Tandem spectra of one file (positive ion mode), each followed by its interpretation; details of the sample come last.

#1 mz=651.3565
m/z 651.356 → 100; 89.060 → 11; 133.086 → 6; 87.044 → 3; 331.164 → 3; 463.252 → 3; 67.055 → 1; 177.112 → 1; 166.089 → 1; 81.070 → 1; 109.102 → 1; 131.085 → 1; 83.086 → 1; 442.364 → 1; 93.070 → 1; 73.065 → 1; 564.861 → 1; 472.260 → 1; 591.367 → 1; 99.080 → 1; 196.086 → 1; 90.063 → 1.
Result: Ion C29H56NaO14+, likely [M+Na]+ of C29H56O14; structure open. This ion alone may not settle the call. Elutes at 246 s.
Assigned peaks: 67.055: C5H7+; 73.065: C4H9O+; 81.070: C6H9+; 83.086: C6H11+; 87.044: C4H7O2+; 89.060: C4H9O2+; 93.070: C7H9+; 99.080: C6H11O+; 109.102: C8H13+; 131.085: C10H11+; 177.112: C8H17O4+; 651.356: precursor

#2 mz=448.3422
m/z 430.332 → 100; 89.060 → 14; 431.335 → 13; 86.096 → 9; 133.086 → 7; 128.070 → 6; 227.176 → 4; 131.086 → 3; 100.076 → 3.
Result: Ion formula C27H46NO4+; adduct and structure open. Elutes at 246 s.
Assigned peaks: 86.096: C5H12N+; 128.070: C6H10NO2+; 430.332: C27H44NO3+ (loss of H2O)

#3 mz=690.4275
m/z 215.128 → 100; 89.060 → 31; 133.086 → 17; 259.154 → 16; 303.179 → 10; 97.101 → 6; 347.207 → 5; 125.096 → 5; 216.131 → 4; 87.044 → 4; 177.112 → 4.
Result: Ion C31H64NO15+, likely [M+NH4]+ of C31H60O15; structure open. Elutes at 249 s.
Assigned peaks: 87.044: C4H7O2+; 89.060: C4H9O2+; 97.101: C7H13+; 125.096: C8H13O+; 215.128: C11H19O4+; 259.154: C13H23O5+; 303.179: C15H27O6+; 347.207: C17H31O7+
Candidates for C31H60O15 [M+NH4]+, with the chance of each: O=C(O)CCCCCCCC(=O)OCCOCCOCCOCCOCCOCCOCCOCCOCCOCCOCCO (in silico): 0.20; something else: 0.80

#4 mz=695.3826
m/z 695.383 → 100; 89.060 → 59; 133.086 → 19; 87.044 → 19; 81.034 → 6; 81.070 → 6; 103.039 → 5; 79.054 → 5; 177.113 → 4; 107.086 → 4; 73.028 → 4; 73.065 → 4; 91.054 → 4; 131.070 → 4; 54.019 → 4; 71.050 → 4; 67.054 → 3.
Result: Ion C31H60NaO15+, likely [M+Na]+ of C31H60O15; structure open. This ion alone may not settle the call. Elutes at 249 s.
Assigned peaks: 67.054: C5H7+; 71.050: C4H7O+; 73.028: C3H5O2+; 73.065: C4H9O+; 79.054: C6H7+; 81.034: C5H5O+; 81.070: C6H9+; 87.044: C4H7O2+; 89.060: C4H9O2+; 91.054: C7H7+; 103.039: C4H7O3+; 107.086: C8H11+; 131.070: C6H11O3+; 177.113: C8H17O4+; 695.383: precursor

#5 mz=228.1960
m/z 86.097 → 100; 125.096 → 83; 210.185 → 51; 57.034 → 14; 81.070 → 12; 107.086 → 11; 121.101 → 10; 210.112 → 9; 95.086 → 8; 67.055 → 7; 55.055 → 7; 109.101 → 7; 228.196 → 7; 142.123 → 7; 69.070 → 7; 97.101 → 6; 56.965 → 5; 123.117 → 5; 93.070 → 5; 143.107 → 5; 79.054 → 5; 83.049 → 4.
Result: Ion formula C13H26NO2+; adduct and structure open. Elutes at 252 s.
Assigned peaks: 55.055: C4H7+; 57.034: C3H5O+; 67.055: C5H7+; 69.070: C5H9+; 79.054: C6H7+; 81.070: C6H9+; 83.049: C5H7O+; 86.097: C5H12N+; 93.070: C7H9+; 95.086: C7H11+; 97.101: C7H13+; 107.086: C8H11+; 109.101: C8H13+; 121.101: C9H13+; 123.117: C9H15+; 125.096: C8H13O+; 142.123: C8H16NO+ (loss of C5H10O); 143.107: C8H15O2+ (loss of C5H11N); 210.185: C13H24NO+ (loss of H2O); 228.196: precursor

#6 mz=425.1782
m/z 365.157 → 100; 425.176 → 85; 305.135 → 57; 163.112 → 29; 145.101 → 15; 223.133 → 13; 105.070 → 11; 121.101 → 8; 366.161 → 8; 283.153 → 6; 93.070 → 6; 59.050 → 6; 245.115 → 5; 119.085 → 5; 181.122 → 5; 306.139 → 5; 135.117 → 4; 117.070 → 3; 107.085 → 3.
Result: Ion C19H30NaO9+, likely [M+Na]+ of C19H30O9; structure open. Elutes at 252 s.
Assigned peaks: 93.070: C7H9+; 105.070: C8H9+; 119.085: C9H11+; 121.101: C9H13+; 145.101: C11H13+; 163.112: C11H15O+; 181.122: C11H17O2+; 223.133: C13H19O3+; 245.115: C13H18NaO3+; 283.153: C15H23O5+; 305.135: C15H22NaO5+; 365.157: C17H26NaO7+ (loss of C2H4O2); 425.176: precursor
Candidates for C19H30O9 [M+Na]+, with the chance of each: CCC(OC(C)=O)C(C)C1OC(OC(C)=O)(C(=O)OC)CC(OC(C)=O)C1C: 0.07; CC(=O)OCC(OC(C)=O)C(OC(C)=O)C1OC(C)(C)CC(OC(C)=O)C1C: 0.05; CCC(OC(C)=O)C(OC(C)=O)C1OC(C)(C(=O)OC)CC(OC(C)=O)C1C: 0.04; CCC(OC(C)=O)C(OC(C)=O)C1OC(OC(C)=O)(C(=O)OC)CC(C)C1C: 0.04; something else: 0.80

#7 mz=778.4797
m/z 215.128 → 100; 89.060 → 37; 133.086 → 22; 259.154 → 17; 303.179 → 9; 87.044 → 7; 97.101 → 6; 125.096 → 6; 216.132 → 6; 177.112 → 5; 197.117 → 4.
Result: Ion C35H72NO17+, likely [M+NH4]+ of C35H68O17; structure open. Elutes at 253 s.
Assigned peaks: 87.044: C4H7O2+; 89.060: C4H9O2+; 97.101: C7H13+; 125.096: C8H13O+; 177.112: C8H17O4+; 215.128: C11H19O4+; 259.154: C13H23O5+; 303.179: C15H27O6+
Candidates for C35H68O17 [M+NH4]+, with the chance of each: O=C(O)CCCCCCCC(=O)OCCOCCOCCOCCOCCOCCOCCOCCOCCOCCOCCOCCOCCO (in silico): 0.22; something else: 0.78

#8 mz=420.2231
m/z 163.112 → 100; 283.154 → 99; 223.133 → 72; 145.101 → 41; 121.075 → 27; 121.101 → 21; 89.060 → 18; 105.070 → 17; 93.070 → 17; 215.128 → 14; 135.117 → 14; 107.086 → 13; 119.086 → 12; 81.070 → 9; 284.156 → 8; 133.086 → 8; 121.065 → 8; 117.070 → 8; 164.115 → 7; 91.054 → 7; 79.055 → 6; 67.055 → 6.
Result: Ion C19H34NO9+, likely [M+NH4]+ of C19H30O9; structure open. Elutes at 253 s.
Assigned peaks: 67.055: C5H7+; 79.055: C6H7+; 81.070: C6H9+; 89.060: C4H9O2+; 91.054: C7H7+; 93.070: C7H9+; 105.070: C8H9+; 107.086: C8H11+; 117.070: C9H9+; 119.086: C9H11+; 121.065: C8H9O+; 121.101: C9H13+; 135.117: C10H15+; 145.101: C11H13+; 163.112: C11H15O+; 215.128: C11H19O4+; 223.133: C13H19O3+; 283.154: C15H23O5+
Candidates for C19H30O9 [M+NH4]+, with the chance of each: CC(=O)OCC(OC(C)=O)C(OC(C)=O)C1OC(C)(C)CC(OC(C)=O)C1C: 0.07; CCC(OC(C)=O)C(C)C1OC(OC(C)=O)(C(=O)OC)CC(OC(C)=O)C1C: 0.03; something else: 0.90

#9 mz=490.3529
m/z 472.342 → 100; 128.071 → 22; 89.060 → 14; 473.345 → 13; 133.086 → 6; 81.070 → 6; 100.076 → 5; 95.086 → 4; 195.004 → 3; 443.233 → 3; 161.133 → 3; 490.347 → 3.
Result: Ion formula C29H48NO5+; adduct and structure open. Elutes at 256 s.
Assigned peaks: 81.070: C6H9+; 95.086: C7H11+; 100.076: C5H10NO+; 128.071: C6H10NO2+; 472.342: C29H46NO4+ (loss of H2O)

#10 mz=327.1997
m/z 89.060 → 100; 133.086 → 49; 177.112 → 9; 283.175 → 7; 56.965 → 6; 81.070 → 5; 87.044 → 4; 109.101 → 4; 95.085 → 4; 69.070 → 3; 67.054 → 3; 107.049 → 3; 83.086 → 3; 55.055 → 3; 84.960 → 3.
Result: heptaethylene glycol, OCCOCCOCCOCCOCCOCCOCCO; C14H30O8, [M+H]+. No standard was run. Likely class: Organooxygen compounds. Elutes at 259 s.
Assigned peaks: 81.070: C6H9+; 87.044: C4H7O2+; 89.060: C4H9O2+ (piece *CCOCCO); 177.112: C8H17O4+ (piece *CCOCCOCCOCCO); 283.175: C12H27O7+ (loss of C2H4O)
Candidates for C14H30O8 [M+H]+, with the chance of each: heptaethylene glycol, OCCOCCOCCOCCOCCOCCOCCO: 0.95; something else: 0.05

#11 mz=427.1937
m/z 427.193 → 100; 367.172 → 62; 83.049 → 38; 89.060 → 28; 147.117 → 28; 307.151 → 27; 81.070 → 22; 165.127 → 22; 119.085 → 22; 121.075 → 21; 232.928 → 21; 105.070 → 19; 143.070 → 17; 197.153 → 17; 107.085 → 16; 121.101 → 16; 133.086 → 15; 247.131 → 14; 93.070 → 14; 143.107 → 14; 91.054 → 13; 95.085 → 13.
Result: Ion C19H32NaO9+, likely [M+Na]+ of C19H32O9; structure open. Elutes at 260 s.
Assigned peaks: 81.070: C6H9+; 83.049: C5H7O+; 89.060: C4H9O2+; 91.054: C7H7+; 93.070: C7H9+; 95.085: C7H11+; 105.070: C8H9+; 107.085: C8H11+; 119.085: C9H11+; 121.101: C9H13+; 143.070: C7H11O3+; 143.107: C8H15O2+; 147.117: C11H15+; 165.127: C11H17O+; 197.153: C12H21O2+; 247.131: C13H20NaO3+; 307.151: C15H24NaO5+; 367.172: C17H28NaO7+ (loss of C2H4O2); 427.193: precursor

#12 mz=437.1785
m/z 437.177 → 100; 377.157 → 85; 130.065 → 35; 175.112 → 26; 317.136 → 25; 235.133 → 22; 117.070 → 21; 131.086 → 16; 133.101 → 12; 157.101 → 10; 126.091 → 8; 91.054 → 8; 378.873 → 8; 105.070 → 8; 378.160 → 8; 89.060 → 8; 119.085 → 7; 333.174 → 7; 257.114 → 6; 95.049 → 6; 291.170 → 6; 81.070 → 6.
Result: Ion C20H30NaO9+, likely [M+Na]+ of C20H30O9; structure open. Elutes at 261 s.
Assigned peaks: 81.070: C6H9+; 89.060: C4H9O2+; 91.054: C7H7+; 95.049: C6H7O+; 105.070: C8H9+; 117.070: C9H9+; 119.085: C9H11+; 131.086: C10H11+; 157.101: C12H13+; 175.112: C12H15O+; 235.133: C14H19O3+; 257.114: C14H18NaO3+; 317.136: C16H22NaO5+; 377.157: C18H26NaO7+ (loss of C2H4O2); 437.177: precursor

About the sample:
Organism or sample type: Homo sapiens
Instrument: Q Exactive
Study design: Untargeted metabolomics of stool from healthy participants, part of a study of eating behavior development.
Method: C18 RP-UHPLC, Q Exactive, positive mode
Material: stool
Clinical group: healthy
Extract: ethanol-water (9:1)
Data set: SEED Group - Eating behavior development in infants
Tags: Metabolomics
MassIVE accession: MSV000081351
